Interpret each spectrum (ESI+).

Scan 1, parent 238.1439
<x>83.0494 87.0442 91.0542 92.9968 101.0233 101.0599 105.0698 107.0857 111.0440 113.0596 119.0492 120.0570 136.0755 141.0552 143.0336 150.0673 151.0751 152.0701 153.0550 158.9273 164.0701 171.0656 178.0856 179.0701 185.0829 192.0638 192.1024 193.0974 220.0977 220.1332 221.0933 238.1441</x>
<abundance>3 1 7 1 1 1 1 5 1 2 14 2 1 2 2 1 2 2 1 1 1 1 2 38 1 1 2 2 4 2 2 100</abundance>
<label>"C5H7O+" "" "C7H7+" "" "" "" "" "C8H11+" "" "C6H9O2+" "C8H7O+" "" "" "C7H9O3+" "" "" "C9H11O2+" "C8H10NO2+" "" "" "" "" "C10H12NO2+" "C10H11O3+" "" "" "C11H14NO2+" "" "" "C13H18NO2+" "" "C13H20NO3+ (precursor)"</label>
Ion formula C13H20NO3+; adduct and structure open. Estimated probability 1.00. Observed at 1.2 min.

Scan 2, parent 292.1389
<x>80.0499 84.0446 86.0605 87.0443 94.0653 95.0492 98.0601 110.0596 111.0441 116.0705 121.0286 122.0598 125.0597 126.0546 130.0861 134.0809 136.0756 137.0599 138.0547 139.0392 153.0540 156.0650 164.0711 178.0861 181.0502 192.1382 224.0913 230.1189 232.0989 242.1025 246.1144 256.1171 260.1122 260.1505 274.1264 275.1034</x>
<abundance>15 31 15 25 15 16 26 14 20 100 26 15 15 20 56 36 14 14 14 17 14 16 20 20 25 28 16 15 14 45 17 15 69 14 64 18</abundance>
<label>"C5H6N+" "C4H6NO+" "C4H8NO+" "C4H7O2+" "C6H8N+" "C6H7O+" "C5H8NO+" "C6H8NO+" "C6H7O2+" "C5H10NO2+" "C7H5O2+" "C7H8NO+" "C7H9O2+" "C6H8NO2+" "C6H12NO2+" "C5H12NO3+" "C8H10NO+" "C8H9O2+" "C7H8NO2+" "C7H7O3+" "C8H9O3+" "C7H10NO3+" "C9H10NO2+" "C10H12NO2+" "C9H9O4+" "" "C11H14NO4+" "" "" "C11H16NO5+" "" "C12H18NO5+" "C11H18NO6+" "" "" ""</label>
Ion formula C12H22NO7+; adduct and structure open. Estimated probability 0.99. Observed at 1.2 min.

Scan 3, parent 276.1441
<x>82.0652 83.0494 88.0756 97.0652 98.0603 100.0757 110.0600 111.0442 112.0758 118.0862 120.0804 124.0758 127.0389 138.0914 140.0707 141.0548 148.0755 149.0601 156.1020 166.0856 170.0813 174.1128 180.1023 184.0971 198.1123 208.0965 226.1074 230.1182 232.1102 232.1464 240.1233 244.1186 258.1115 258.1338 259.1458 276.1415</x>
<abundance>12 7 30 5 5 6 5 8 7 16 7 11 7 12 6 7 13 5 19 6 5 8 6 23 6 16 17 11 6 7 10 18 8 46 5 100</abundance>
<label>"C5H8N+" "C5H7O+" "C4H10NO+" "C6H9O+" "C5H8NO+" "C5H10NO+" "C6H8NO+" "C6H7O2+" "C6H10NO+" "C5H12NO2+" "C8H10N+" "C7H10NO+" "C6H7O3+" "C8H12NO+" "C7H10NO2+" "C7H9O3+" "C9H10NO+" "C9H9O2+" "C8H14NO2+" "C9H12NO2+" "C8H12NO3+" "C8H16NO3+" "C10H14NO2+" "C9H14NO3+" "C10H16NO3+" "C11H14NO3+" "C11H16NO4+" "" "" "" "C12H18NO4+" "C11H18NO5+" "" "C12H20NO5+" "" "C12H22NO6+ (precursor)"</label>
Ion formula C12H22NO6+; adduct and structure open. Estimated probability 0.99. Observed at 1.2 min.

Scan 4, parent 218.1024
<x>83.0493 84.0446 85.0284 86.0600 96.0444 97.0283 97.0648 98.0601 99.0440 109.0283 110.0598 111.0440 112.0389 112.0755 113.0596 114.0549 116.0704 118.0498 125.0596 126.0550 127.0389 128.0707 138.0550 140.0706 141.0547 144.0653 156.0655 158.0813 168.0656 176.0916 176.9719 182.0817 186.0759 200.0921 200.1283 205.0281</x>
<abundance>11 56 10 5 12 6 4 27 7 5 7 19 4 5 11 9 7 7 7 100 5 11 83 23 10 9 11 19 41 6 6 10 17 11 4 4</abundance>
<label>"C5H7O+" "C4H6NO+" "C4H5O2+" "C4H8NO+" "C5H6NO+" "C5H5O2+" "" "C5H8NO+" "C5H7O2+" "C6H5O2+" "C6H8NO+" "C6H7O2+" "" "C6H10NO+" "C6H9O2+" "C5H8NO2+" "C5H10NO2+" "C4H8NO3+" "C7H9O2+" "C6H8NO2+" "C6H7O3+" "C6H10NO2+" "C7H8NO2+" "C7H10NO2+" "C7H9O3+" "C6H10NO3+" "C7H10NO3+" "C7H12NO3+" "C8H10NO3+" "C7H14NO4+" "" "C9H12NO3+" "C8H12NO4+" "C9H14NO4+" "" ""</label>
Ion formula C9H16NO5+; adduct and structure open. Estimated probability 1.00. Observed at 1.3 min.

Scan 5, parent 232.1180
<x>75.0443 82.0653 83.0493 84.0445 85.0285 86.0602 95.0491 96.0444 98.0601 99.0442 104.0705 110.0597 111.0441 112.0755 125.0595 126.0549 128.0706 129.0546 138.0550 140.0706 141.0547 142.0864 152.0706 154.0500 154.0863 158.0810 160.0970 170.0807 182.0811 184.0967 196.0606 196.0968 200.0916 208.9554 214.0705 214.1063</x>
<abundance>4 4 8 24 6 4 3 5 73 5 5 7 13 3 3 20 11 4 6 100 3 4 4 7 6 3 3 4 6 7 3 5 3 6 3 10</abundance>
<label>"" "" "C5H7O+" "C4H6NO+" "C4H5O2+" "C4H8NO+" "" "C5H6NO+" "C5H8NO+" "C5H7O2+" "C4H10NO2+" "C6H8NO+" "C6H7O2+" "" "" "C6H8NO2+" "C6H10NO2+" "" "C7H8NO2+" "C7H10NO2+" "" "C7H12NO2+" "" "C7H8NO3+" "C8H12NO2+" "" "" "C8H12NO3+" "C9H12NO3+" "C9H14NO3+" "" "C10H14NO3+" "" "" "" ""</label>
Ion formula C10H18NO5+; adduct and structure open. Estimated probability 1.00. Observed at 1.3 min.

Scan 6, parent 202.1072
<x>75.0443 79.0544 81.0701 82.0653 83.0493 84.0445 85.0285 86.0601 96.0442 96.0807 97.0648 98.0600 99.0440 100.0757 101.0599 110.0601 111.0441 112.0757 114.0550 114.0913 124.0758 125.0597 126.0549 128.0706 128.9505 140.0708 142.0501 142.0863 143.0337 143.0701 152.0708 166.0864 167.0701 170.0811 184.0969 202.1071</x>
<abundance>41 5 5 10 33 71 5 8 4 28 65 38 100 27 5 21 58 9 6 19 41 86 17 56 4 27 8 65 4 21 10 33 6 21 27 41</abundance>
<label>"C3H7O2+" "C6H7+" "C6H9+" "C5H8N+" "C5H7O+" "C4H6NO+" "C4H5O2+" "C4H8NO+" "C5H6NO+" "C6H10N+" "C6H9O+" "C5H8NO+" "C5H7O2+" "C5H10NO+" "C5H9O2+" "C6H8NO+" "C6H7O2+" "C6H10NO+" "C5H8NO2+" "C6H12NO+" "C7H10NO+" "C7H9O2+" "C6H8NO2+" "C6H10NO2+" "" "C7H10NO2+" "C6H8NO3+" "C7H12NO2+" "C6H7O4+" "C7H11O3+" "C8H10NO2+" "C9H12NO2+" "C9H11O3+" "C8H12NO3+" "C9H14NO3+" "C9H16NO4+ (precursor)"</label>
Ion formula C9H16NO4+; adduct and structure open. May be an in-source fragment. Estimated probability 1.00. Observed at 1.4 min.

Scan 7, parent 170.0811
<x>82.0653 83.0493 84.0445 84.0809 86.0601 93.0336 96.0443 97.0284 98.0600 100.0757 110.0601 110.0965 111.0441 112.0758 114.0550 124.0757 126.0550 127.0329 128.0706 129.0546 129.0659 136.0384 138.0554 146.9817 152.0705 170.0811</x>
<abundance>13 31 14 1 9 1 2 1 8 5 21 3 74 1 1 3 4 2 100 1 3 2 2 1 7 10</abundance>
<label>"C5H8N+" "C5H7O+" "C4H6NO+" "" "C4H8NO+" "" "" "" "C5H8NO+" "C5H10NO+" "C6H8NO+" "" "C6H7O2+" "" "" "" "C6H8NO2+" "" "C6H10NO2+" "" "" "" "" "" "C8H10NO2+" "C8H12NO3+ (precursor)"</label>
Ion formula C8H12NO3+; adduct and structure open. May be an in-source fragment. Estimated probability 1.00. Observed at 1.4 min.

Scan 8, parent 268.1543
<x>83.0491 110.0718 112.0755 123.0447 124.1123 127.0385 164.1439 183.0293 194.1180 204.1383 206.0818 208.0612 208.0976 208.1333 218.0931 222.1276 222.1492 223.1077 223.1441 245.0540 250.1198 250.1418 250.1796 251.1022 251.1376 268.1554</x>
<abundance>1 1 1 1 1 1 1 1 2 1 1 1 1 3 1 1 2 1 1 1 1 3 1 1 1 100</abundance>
<label>"C5H7O+" "" "C6H10NO+" "C7H7O2+" "C8H14N+" "C6H7O3+" "C11H18N+" "" "C11H16NO2+" "C13H18NO+" "C11H12NO3+" "" "C11H14NO3+" "C12H18NO2+" "C13H14O3+•" "" "C13H20NO2+" "" "" "" "C14H18O4+•" "" "" "" "" "C14H22NO4+ (precursor)"</label>
Ion formula C14H22NO4+; adduct and structure open. Estimated probability 0.96. Observed at 1.4 min.

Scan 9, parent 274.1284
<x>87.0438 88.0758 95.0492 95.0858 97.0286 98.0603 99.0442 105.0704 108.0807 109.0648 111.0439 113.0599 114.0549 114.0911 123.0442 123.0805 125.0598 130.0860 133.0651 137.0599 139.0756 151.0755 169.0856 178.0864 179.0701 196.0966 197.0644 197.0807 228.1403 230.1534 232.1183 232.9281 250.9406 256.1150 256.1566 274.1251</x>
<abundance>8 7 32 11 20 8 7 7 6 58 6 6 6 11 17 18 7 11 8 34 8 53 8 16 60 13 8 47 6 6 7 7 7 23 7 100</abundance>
<label>"C4H7O2+" "" "C6H7O+" "C7H11+" "C5H5O2+" "" "C5H7O2+" "C8H9+" "" "C7H9O+" "C6H7O2+" "C6H9O2+" "" "" "C7H7O2+" "C8H11O+" "C7H9O2+" "" "C9H9O+" "C8H9O2+" "C8H11O2+" "C9H11O2+" "C9H13O3+" "C10H12NO2+" "C10H11O3+" "C10H14NO3+" "" "C10H13O4+" "" "" "C10H18NO5+" "" "" "" "" ""</label>
Ion formula C12H20NO6+; adduct and structure open. Estimated probability 1.00. Observed at 1.5 min.

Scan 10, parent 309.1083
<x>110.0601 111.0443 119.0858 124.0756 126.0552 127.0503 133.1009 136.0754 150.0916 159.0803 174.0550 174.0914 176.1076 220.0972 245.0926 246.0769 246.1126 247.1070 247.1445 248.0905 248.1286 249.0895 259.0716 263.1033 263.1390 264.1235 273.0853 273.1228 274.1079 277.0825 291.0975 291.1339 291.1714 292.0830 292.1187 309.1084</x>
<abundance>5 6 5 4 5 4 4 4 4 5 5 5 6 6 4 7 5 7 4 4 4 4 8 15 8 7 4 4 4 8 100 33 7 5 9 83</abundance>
<label>"C6H8NO+" "C6H7O2+" "C9H11+" "" "C6H8NO2+" "C5H7N2O2+" "C10H13+" "C8H10NO+" "C9H12NO+" "C11H11O+" "C10H8NO2+" "C11H12NO+" "C11H14NO+" "C12H14NO3+" "C13H13N2O3+" "C13H12NO4+" "" "C13H15N2O3+" "" "" "" "" "C13H11N2O4+" "C13H15N2O4+" "" "" "" "" "" "C13H13N2O5+" "C14H15N2O5+" "" "" "" "" "C14H17N2O6+ (precursor)"</label>
Ion formula C14H17N2O6+; adduct and structure open. Estimated probability 1.00. Observed at 1.7 min.

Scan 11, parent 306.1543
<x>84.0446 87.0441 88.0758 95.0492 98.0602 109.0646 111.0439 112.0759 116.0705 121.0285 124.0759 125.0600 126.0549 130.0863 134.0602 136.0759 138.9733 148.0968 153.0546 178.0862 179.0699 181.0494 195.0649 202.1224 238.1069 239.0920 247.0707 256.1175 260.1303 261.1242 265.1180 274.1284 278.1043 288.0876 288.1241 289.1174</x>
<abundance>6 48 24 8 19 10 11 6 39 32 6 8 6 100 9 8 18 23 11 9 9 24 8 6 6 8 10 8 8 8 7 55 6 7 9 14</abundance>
<label>"C4H6NO+" "C4H7O2+" "C4H10NO+" "C6H7O+" "C5H8NO+" "C7H9O+" "C6H7O2+" "C6H10NO+" "C5H10NO2+" "C7H5O2+" "C7H10NO+" "C7H9O2+" "C6H8NO2+" "C6H12NO2+" "C8H8NO+" "C8H10NO+" "" "C6H14NO3+" "C8H9O3+" "C10H12NO2+" "C10H11O3+" "" "C10H11O4+" "" "C12H16NO4+" "C12H15O5+" "" "C12H18NO5+" "" "" "" "C12H20NO6+" "" "" "" ""</label>
Best ion formula, uncertain: C13H24NO7+. Estimated probability 0.52. Observed at 1.9 min.

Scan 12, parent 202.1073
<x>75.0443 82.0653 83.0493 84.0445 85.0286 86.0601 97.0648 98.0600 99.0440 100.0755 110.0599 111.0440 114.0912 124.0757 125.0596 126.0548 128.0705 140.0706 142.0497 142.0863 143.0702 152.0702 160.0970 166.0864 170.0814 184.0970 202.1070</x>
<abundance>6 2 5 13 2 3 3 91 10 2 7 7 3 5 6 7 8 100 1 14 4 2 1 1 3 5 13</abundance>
<label>"C3H7O2+" "" "C5H7O+" "C4H6NO+" "" "" "" "C5H8NO+" "C5H7O2+" "" "C6H8NO+" "C6H7O2+" "" "C7H10NO+" "C7H9O2+" "C6H8NO2+" "C6H10NO2+" "C7H10NO2+" "" "C7H12NO2+" "" "" "" "" "" "C9H14NO3+" "C9H16NO4+ (precursor)"</label>
Ion formula C9H16NO4+; adduct and structure open. Estimated probability 1.00. Observed at 1.9 min.

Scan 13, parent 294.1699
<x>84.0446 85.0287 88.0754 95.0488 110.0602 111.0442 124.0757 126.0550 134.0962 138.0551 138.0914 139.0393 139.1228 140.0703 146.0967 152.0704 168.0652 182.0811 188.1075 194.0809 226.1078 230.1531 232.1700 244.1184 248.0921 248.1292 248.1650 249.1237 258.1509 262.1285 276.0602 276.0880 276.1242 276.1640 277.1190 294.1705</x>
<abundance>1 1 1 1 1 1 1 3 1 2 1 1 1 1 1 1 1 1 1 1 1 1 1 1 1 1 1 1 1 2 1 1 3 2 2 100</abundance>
<label>"C4H6NO+" "C4H5O2+" "C4H10NO+" "C6H7O+" "C6H8NO+" "C6H7O2+" "C7H10NO+" "C6H8NO2+" "C9H12N+" "C7H8NO2+" "C8H12NO+" "C7H7O3+" "" "C7H10NO2+" "C10H12N+" "C8H10NO2+" "C8H10NO3+" "C9H12NO3+" "C12H14NO+" "C10H12NO3+" "C11H16NO4+" "C15H20NO+" "C15H22NO+" "" "" "" "C15H22NO2+" "" "" "" "" "" "" "" "" "C16H24NO4+ (precursor)"</label>
Ion formula C16H24NO4+; adduct and structure open. Estimated probability 0.96. Observed at 2.0 min.

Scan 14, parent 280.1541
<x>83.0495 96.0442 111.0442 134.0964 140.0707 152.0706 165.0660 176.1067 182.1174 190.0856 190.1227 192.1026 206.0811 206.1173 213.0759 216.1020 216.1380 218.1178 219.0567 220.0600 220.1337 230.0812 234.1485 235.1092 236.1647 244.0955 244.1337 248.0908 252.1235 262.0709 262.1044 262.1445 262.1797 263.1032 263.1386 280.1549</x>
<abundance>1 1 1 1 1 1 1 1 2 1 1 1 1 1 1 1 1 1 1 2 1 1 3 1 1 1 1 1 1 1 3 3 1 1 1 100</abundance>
<label>"C5H7O+" "C5H6NO+" "C6H7O2+" "C9H12N+" "C7H10NO2+" "C8H10NO2+" "" "C11H14NO+" "C10H16NO2+" "C11H12NO2+" "C12H16NO+" "C11H14NO2+" "C11H12NO3+" "C12H16NO2+" "" "C13H14NO2+" "C14H18NO+" "C13H16NO2+" "" "" "C13H18NO2+" "" "C14H20NO2+" "" "C14H22NO2+" "" "C15H18NO2+" "" "C13H18NO4+" "" "" "C15H20NO3+" "" "" "" "C15H22NO4+ (precursor)"</label>
Ion formula C15H22NO4+; adduct and structure open. Estimated probability 0.99. Observed at 2.0 min.

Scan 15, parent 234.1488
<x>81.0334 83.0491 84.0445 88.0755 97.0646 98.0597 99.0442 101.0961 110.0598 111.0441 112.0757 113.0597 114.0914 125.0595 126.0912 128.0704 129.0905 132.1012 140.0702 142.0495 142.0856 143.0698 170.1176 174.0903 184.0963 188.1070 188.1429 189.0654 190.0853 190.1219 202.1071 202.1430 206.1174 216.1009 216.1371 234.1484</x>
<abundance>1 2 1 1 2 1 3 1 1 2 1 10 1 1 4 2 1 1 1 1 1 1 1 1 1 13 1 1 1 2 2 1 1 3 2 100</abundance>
<label>"C5H5O+" "C5H7O+" "C4H6NO+" "C4H10NO+" "C6H9O+" "C5H8NO+" "C5H7O2+" "C6H13O+" "C6H8NO+" "C6H7O2+" "C6H10NO+" "C6H9O2+" "C6H12NO+" "C7H9O2+" "C7H12NO+" "C6H10NO2+" "C7H13O2+" "C6H14NO2+" "C7H10NO2+" "" "C7H12NO2+" "" "C9H16NO2+" "C11H12NO+" "" "C12H14NO+" "C13H18N+" "" "C11H12NO2+" "C12H16NO+" "" "" "C12H16NO2+" "" "" "C14H20NO2+ (precursor)"</label>
Ion formula C14H20NO2+; adduct and structure open. Estimated probability 0.99. Observed at 2.1 min.

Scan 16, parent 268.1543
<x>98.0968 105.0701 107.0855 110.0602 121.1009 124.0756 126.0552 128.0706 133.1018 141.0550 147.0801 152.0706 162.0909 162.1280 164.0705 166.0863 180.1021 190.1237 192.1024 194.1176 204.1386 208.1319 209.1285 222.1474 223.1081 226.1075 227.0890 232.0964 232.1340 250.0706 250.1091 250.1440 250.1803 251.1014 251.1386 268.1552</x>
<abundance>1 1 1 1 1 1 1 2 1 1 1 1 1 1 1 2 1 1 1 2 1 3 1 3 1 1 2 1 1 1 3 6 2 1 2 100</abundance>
<label>"C6H12N+" "C8H9+" "C8H11+" "C6H8NO+" "C9H13+" "C7H10NO+" "C6H8NO2+" "C6H10NO2+" "C10H13+" "C7H9O3+" "C10H11O+" "C8H10NO2+" "C10H12NO+" "C11H16N+" "C9H10NO2+" "C9H12NO2+" "C10H14NO2+" "" "C11H14NO2+" "C11H16NO2+" "C13H18NO+" "" "" "" "" "C11H16NO4+" "" "" "C14H18NO2+" "" "" "C14H20NO3+" "" "" "" "C14H22NO4+ (precursor)"</label>
Ion formula C14H22NO4+; adduct and structure open. Estimated probability 0.93. Observed at 2.2 min.

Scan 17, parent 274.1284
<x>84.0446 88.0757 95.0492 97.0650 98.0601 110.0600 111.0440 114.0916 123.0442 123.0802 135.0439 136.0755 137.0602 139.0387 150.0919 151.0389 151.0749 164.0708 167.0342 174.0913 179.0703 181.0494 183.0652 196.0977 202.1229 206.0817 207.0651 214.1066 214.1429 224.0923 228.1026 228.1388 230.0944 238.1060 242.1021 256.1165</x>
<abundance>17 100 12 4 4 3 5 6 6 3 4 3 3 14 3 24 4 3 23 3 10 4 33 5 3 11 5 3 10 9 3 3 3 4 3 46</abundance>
<label>"C4H6NO+" "C4H10NO+" "C6H7O+" "C6H9O+" "C5H8NO+" "" "C6H7O2+" "C6H12NO+" "C7H7O2+" "" "" "" "" "C7H7O3+" "" "" "C9H11O2+" "" "" "" "C10H11O3+" "C9H9O4+" "C9H11O4+" "C10H14NO3+" "" "C11H12NO3+" "C11H11O4+" "" "" "C11H14NO4+" "" "" "" "" "" ""</label>
Ion formula C12H20NO6+; adduct and structure open. Estimated probability 0.98. Observed at 2.3 min.

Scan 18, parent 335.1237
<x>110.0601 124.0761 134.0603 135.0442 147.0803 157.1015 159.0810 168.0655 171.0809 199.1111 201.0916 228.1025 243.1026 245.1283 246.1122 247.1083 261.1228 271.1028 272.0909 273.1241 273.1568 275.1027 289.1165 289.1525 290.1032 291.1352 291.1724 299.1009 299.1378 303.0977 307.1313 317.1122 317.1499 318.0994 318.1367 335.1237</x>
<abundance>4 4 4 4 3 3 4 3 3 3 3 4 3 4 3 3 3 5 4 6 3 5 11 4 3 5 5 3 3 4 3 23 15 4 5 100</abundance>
<label>"C6H8NO+" "C7H10NO+" "C8H8NO+" "C8H7O2+" "C10H11O+" "C12H13+" "C11H11O+" "C8H10NO3+" "C12H11O+" "C14H15O+" "C13H13O2+" "C14H14NO2+" "" "C14H17N2O2+" "C14H16NO3+" "C13H15N2O3+" "C14H17N2O3+" "" "C15H14NO4+" "C15H17N2O3+" "" "C14H15N2O4+" "" "" "C15H16NO5+" "" "" "" "" "C15H15N2O5+" "" "C16H17N2O5+" "" "" "" "C16H19N2O6+ (precursor)"</label>
Ion formula C16H19N2O6+; adduct and structure open. Estimated probability 0.96. Observed at 2.4 min.

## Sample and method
Source given for the study: environmental samples
Acquired on: Q Exactive
Method: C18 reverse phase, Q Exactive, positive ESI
Extract: solid phase extraction (PPL), methanol
Material: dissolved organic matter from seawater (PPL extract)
Study: Lab ETNP 2017 and 2018
MassIVE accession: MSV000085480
